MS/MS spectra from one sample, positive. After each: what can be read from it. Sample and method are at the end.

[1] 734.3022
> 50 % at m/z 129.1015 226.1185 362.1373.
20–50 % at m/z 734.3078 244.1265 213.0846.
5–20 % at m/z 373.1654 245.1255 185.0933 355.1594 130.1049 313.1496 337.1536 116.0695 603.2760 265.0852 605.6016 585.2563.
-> Ion C29H48N7O13S+, likely [M+H]+ of C29H47N7O13S; structure open. Elutes at 2.8 min.
Peak formulas, by exact mass: 116.0695 C5H10NO2+ | 129.1015 C6H13N2O+ | 185.0933 C8H13N2O3+ | 226.1185 C10H16N3O3+ | 244.1265 C5H18N5O6+ | 734.3078 precursor

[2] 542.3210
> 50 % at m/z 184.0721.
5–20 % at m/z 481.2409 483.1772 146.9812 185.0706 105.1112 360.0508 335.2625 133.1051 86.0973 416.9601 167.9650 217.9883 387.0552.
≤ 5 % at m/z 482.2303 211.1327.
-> The ion is C28H49NO7P+. Class: Glycerophospholipids. Elutes at 6.1 min.
Peak formulas, by exact mass: 86.0973 C5H12N+ | 184.0721 C5H15NO4P+ | 211.1327 C12H19O3+

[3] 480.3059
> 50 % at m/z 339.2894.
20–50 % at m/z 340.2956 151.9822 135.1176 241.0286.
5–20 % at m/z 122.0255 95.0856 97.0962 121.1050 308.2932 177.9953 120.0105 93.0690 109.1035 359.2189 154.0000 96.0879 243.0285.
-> lysophosphatidylethanolamine; LPE 18:1; C23H46NO7P; [M+H]+. Elutes at 6.6 min.
Peak formulas, by exact mass: 93.0690 C7H9+ | 95.0856 C7H11+ | 135.1176 C10H15+ | 308.2932 C20H38NO+ | 339.2894 C21H39O3+ | 359.2189 C15H36O7P+

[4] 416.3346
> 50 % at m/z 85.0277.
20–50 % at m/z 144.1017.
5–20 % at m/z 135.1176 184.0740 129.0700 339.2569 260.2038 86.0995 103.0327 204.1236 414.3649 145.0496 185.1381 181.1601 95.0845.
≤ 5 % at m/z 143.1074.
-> [M+H]+ of CAR 16:0;O, C23H45NO5 (rule-based lipid annotation). Elutes at 6.9 min.
Peak formulas, by exact mass: 85.0277 C4H5O2+ | 95.0845 C7H11+ | 129.0700 C10H9+ | 135.1176 C10H15+ | 143.1074 C8H15O2+ | 144.1017 C7H14NO2+ | 145.0496 C6H9O4+ | 204.1236 C9H18NO4+

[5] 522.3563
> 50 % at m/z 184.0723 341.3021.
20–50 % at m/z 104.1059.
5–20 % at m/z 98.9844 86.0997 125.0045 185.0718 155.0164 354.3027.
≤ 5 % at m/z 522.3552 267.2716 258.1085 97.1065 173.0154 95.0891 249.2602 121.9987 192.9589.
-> Lipid: LPC 18:1 (C26H52NO7P, [M+H]+). Elutes at 7.1 min.
Peak formulas, by exact mass: 98.9844 H4O4P+ | 104.1059 C5H14NO+ | 184.0723 C5H15NO4P+ | 258.1085 C8H21NO6P+ | 341.3021 C21H41O3+ | 354.3027 C21H40NO3+ | 522.3552 precursor

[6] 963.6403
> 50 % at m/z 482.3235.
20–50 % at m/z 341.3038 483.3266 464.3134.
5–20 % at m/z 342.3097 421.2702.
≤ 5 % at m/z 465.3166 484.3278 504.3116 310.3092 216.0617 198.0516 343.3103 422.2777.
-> The ion is C46H97N2O14P2+. Class: Glycerophospholipids. Elutes at 7.2 min.
Peak formulas, by exact mass: 341.3038 C21H41O3+

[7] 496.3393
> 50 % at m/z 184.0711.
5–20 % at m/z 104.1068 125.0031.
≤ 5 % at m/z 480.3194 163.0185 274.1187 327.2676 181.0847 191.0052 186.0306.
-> Level 3: LPC 16:0 | C24H50NO7P | [M+H]+. Branching and the place of the chain on the backbone are not determined. Elutes at 7.3 min.
Peak formulas, by exact mass: 104.1068 C5H14NO+

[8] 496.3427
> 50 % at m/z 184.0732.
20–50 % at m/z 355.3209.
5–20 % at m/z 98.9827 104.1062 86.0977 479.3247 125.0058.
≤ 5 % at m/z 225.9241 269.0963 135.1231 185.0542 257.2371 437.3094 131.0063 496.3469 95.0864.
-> The ion is C24H51NO7P+. Class: Glycerophospholipids. Elutes at 7.6 min.
Peak formulas, by exact mass: 86.0977 C5H12N+ | 98.9827 H4O4P+ | 104.1062 C5H14NO+ | 184.0732 C5H15NO4P+ | 355.3209 C22H43O3+

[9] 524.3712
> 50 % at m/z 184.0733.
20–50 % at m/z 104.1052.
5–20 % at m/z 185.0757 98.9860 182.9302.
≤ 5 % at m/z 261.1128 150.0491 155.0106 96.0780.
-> The ion is C26H55NO7P+. Class: Glycerophospholipids. Elutes at 8.0 min.
Peak formulas, by exact mass: 155.0106 C3H8O5P+ | 184.0733 C5H15NO4P+

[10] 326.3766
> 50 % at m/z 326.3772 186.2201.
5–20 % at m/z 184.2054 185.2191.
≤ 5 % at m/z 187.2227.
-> Didecyl-dimethylammonium, CCCCCCCCCC[N+](C)(C)CCCCCCCCCC or a close isomer (C22H48N, [M]+). Class: Organonitrogen compounds. Elutes at 9.4 min.
Peak formulas, by exact mass: 184.2054 C12H26N+ | 186.2201 C12H28N+ | 326.3772 precursor
Chance of each structure for C22H48N [M]+: Didecyl-dimethylammonium, CCCCCCCCCC[N+](C)(C)CCCCCCCCCC 48% | other 52%

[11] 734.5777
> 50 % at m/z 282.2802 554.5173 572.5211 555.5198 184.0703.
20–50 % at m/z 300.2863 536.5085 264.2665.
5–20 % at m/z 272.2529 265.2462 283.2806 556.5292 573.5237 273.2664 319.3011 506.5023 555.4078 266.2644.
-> Best formula C40H79NO10 as [M+H]+; not identified further. Elutes at 9.8 min.
Peak formulas, by exact mass: 264.2665 C18H34N+ | 282.2802 C18H36NO+ | 319.3011 C22H39O+ | 554.5173 C34H68NO4+ | 555.4078 C28H59O10+ | 556.5292 C34H70NO4+ | 572.5211 C34H70NO5+

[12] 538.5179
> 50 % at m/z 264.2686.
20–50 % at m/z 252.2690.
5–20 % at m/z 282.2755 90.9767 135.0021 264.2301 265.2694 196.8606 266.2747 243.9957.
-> ceramide; Cer 18:1;O2/16:0; C34H67NO3; [M+H]+. Double-bond positions are not determined. Elutes at 12.0 min.
Peak formulas, by exact mass: 252.2690 C17H34N+ | 264.2301 C17H30NO+ | 264.2686 C18H34N+

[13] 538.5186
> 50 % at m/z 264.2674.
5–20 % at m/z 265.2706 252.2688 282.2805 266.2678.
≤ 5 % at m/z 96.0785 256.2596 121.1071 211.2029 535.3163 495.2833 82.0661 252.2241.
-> Fragments are those of a ceramide. Mass fits Cer 18:1;O2/16:0, C34H67NO3, as [M+H]+. Elutes at 12.1 min.
Peak formulas, by exact mass: 252.2688 C17H34N+ | 264.2674 C18H34N+ | 282.2805 C18H36NO+

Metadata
Organism: Mus musculus
MS platform: maXis
Study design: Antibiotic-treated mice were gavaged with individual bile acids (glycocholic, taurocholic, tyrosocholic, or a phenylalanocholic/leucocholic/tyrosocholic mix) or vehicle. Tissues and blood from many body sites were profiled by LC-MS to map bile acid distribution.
Health: healthy
Background: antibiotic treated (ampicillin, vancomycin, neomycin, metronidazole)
Material: jejunum
Method: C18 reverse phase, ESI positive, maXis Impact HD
Treatment: gavage of Glycocholic acid
Extract: methanol-water (7:3)
Study: Antibiotic Mice All Tissue
